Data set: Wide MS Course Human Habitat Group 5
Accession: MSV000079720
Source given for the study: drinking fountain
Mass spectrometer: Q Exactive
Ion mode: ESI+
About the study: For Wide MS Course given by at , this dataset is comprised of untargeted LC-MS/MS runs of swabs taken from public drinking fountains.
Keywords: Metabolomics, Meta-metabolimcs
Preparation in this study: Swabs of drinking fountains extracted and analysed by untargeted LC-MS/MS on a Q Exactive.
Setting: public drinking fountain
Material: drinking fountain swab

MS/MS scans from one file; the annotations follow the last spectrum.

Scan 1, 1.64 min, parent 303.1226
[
#1 123.0443/5
#2 137.0597/100 [C8H9O2+]
#3 138.0630/11
#4 147.0439/3 [C9H7O2+]
#5 151.0389/13 [C8H7O3+]
]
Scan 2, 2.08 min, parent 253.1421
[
#1 95.0495/11 [C6H7O+]
#2 99.0444/17 [C5H7O2+]
#3 107.0858/8 [C8H11+]
#4 109.0650/18 [C7H9O+]
#5 123.0805/11
#6 125.0597/10 [C7H9O2+]
#7 135.0805/9
#8 159.0802/10 [C11H11O+ loss of C3H10O3]
#9 177.0907/11 [C11H13O2+ loss of C3H8O2]
#10 219.1017/11 [C13H15O3+ loss of CH6O]
#11 235.0951/11
#12 235.1316/11
#13 237.1117/13 [C13H17O4+ loss of CH4]
#14 253.1447/100 [precursor]
]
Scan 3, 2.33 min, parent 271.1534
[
#1 99.0444/100 [C5H7O2+]
#2 109.0650/45 [C7H9O+]
#3 125.0962/68
#4 127.0754/50 [C7H11O2+]
#5 135.0804/44
#6 159.0803/72 [C11H11O+]
#7 175.1116/32 [C12H15O+ loss of C2H8O4]
#8 193.1223/49 [C12H17O2+ loss of C2H6O3]
#9 195.1014/40 [C11H15O3+ loss of C3H8O2]
#10 217.1222/51 [C14H17O2+ loss of 3 H2O]
#11 219.1014/58 [C13H15O3+ loss of CH8O2]
#12 235.1327/66 [C14H19O3+ loss of 2 H2O]
#13 237.1119/38 [C13H17O4+ loss of CH6O]
#14 253.1429/37 [C14H21O4+ loss of H2O]
]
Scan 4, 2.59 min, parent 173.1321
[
#1 81.0704/13 [C6H9+ loss of C7H8]
#2 93.0703/13 [C7H9+ loss of C6H8]
#3 95.0860/72 [C7H11+ loss of C6H6]
#4 105.0702/12 [C8H9+ loss of C5H8]
#5 109.1014/25 [C8H13+ loss of C5H4]
#6 113.0963/23
#7 119.0857/26 [C9H11+ loss of C4H6]
#8 131.0855/47 [C10H11+ loss of C3H6]
#9 133.1011/24
#10 137.0962/12
#11 145.1010/19 [C11H13+ loss of C2H4]
#12 151.0698/10
#13 158.1088/12 [C12H14+•]
#14 173.1323/100 [precursor]
]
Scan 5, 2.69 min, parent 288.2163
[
#1 81.0704/40 [C6H9+]
#2 99.0445/63 [C5H7O2+]
#3 107.0858/47 [C8H11+]
#4 109.0663/61
#5 123.0804/44
#6 125.0961/39
#7 127.0753/38 [C7H11O2+]
#8 128.0707/94
#9 149.0962/51
#10 167.1087/46
#11 174.0761/100 [C7H12NO4+]
#12 207.1377/64 [C13H19O2+ loss of C2H11NO2]
#13 225.1518/70
#14 253.1434/53
]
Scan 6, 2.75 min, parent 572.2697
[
#1 167.0702/100 [C9H11O3+]
#2 168.0735/11
#3 181.0495/4
#4 193.0857/7 [C11H13O3+]
#5 211.0963/17 [C11H15O4+]
]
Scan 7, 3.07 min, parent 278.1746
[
#1 95.0859/3
#2 109.0651/5 [C7H9O+]
#3 119.0730/3
#4 120.0809/12 [C8H10N+]
#5 125.0961/3
#6 211.0752/10
#7 214.1587/9 [C15H20N+ loss of CH2O2 + H2O]
#8 225.0907/9
#9 232.1693/100 [C15H22NO+ loss of CH2O2]
#10 233.1726/20
#11 237.0906/10
#12 278.1745/17 [precursor]
]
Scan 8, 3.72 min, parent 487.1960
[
#1 107.0495/23 [C7H7O+]
#2 125.0961/5
#3 133.0648/22 [C9H9O+]
#4 147.0803/8 [C10H11O+]
#5 153.0545/13 [C8H9O3+]
#6 177.0545/20 [C10H9O3+]
#7 178.0621/15 [C10H10O3+•]
#8 179.0698/7 [C10H11O3+]
#9 185.0961/6 [C13H13O+]
#10 191.0702/11 [C11H11O3+]
#11 271.0961/4 [C16H15O4+]
#12 325.1074/5 [C19H17O5+]
#13 325.1431/100 [C20H21O4+]
#14 326.1463/27
]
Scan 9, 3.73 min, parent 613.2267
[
#1 93.0704/13 [C7H9+]
#2 95.0496/17 [C6H7O+]
#3 137.0597/36 [C8H9O2+]
#4 151.0389/37 [C8H7O3+]
#5 153.0548/13 [C8H9O3+]
#6 161.0596/15 [C10H9O2+]
#7 167.0703/82 [C9H11O3+]
#8 181.0494/80 [C9H9O4+]
#9 184.0734/30 [C9H12O4+•]
#10 191.0701/100 [C11H11O3+]
#11 192.0772/15 [C11H12O3+•]
#12 209.0799/16 [C11H13O4+]
#13 387.1430/21 [C21H23O7+]
#14 417.1530/17 [C22H25O8+]
]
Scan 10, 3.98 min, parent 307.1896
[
#1 93.0703/25 [C7H9+]
#2 95.0496/24 [C6H7O+]
#3 95.0859/22 [C7H11+]
#4 99.0444/100 [C5H7O2+]
#5 99.0808/26 [C6H11O+]
#6 107.0857/27 [C8H11+]
#7 109.0650/28 [C7H9O+]
#8 123.0805/31
#9 135.0805/21
#10 149.0596/41 [C9H9O2+]
#11 175.0752/30 [C11H11O2+]
#12 248.1639/32
#13 291.1997/32
#14 307.1932/49 [precursor]
]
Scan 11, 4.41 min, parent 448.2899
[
#1 95.0859/29 [C7H11+]
#2 97.1015/32 [C7H13+]
#3 107.0858/37 [C8H11+]
#4 123.1170/34 [C9H15+]
#5 125.0962/71
#6 133.0647/68 [C9H9O+]
#7 133.1012/30
#8 187.1352/29 [C13H17N+•]
#9 189.1121/64 [C9H17O4+]
#10 227.1274/93 [C12H19O4+]
#11 243.1586/48 [C13H23O4+]
#12 245.1378/100 [C12H21O5+]
#13 413.2546/55 [C22H37O7+ loss of H2O + NH3]
#14 448.2855/41 [precursor]
]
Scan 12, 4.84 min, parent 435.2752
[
#1 81.0704/8 [C6H9+]
#2 93.0703/8 [C7H9+]
#3 95.0859/8 [C7H11+]
#4 107.0857/11 [C8H11+]
#5 109.0650/6 [C7H9O+]
#6 109.1014/10 [C8H13+]
#7 119.0856/6 [C9H11+]
#8 121.1012/5
#9 123.0806/6
#10 125.0962/10
#11 163.1116/6 [C11H15O+]
#12 201.1509/6
#13 227.1269/6 [C12H19O4+]
#14 435.2734/100 [precursor]
]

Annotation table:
1 (303.1226): Level 3: related to the [M+H]+ ion of 5-[6-(3-hydroxy-4-methoxyphenyl)-1,3,3a,4,6,6a-hexahydrofuro[3,4-c]furan-3-yl]-2-methoxyphenol, COc1ccc(C2OCC3C(c4ccc(OC)c(O)c4)OCC23)cc1O, with -C3H4O (-56.0262 Da). (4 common, 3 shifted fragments) So [M+H]+ of C17H18O5. The link is tentative.
2 (253.1421): Composition C14H21O4+; not identified further. Another ion of the same compound would help confirm this.
3 (271.1534): Composition C14H23O5+; not identified further.
4 (173.1321): Composition C13H17+; not identified further.
5 (288.2163): Composition C15H30NO4+; not identified further. (p = 0.95)
6 (572.2697): Likely formula C27H38O12 ([M+NH4]+, ion C27H42NO12+). Class: Lignan glycosides. (p = 0.99)
7 (278.1746): Likely formula C16H23NO3 ([M+H]+, ion C16H24NO3+). Class: Carboxylic acids and derivatives. (p = 0.98)
8 (487.1960): Precursor ion composition C26H31O9+; no structure assigned.
9 (613.2267): Likely formula C32H36O12 ([M+H]+, ion C32H37O12+). (p = 0.88)
10 (307.1896): Composition C18H27O4+; not identified further. Another ion of the same compound would help confirm this.
11 (448.2899): Composition C22H42NO8+; not identified further. (p = 0.99)
12 (435.2752): Composition C25H39O6+; not identified further. (p = 0.99)
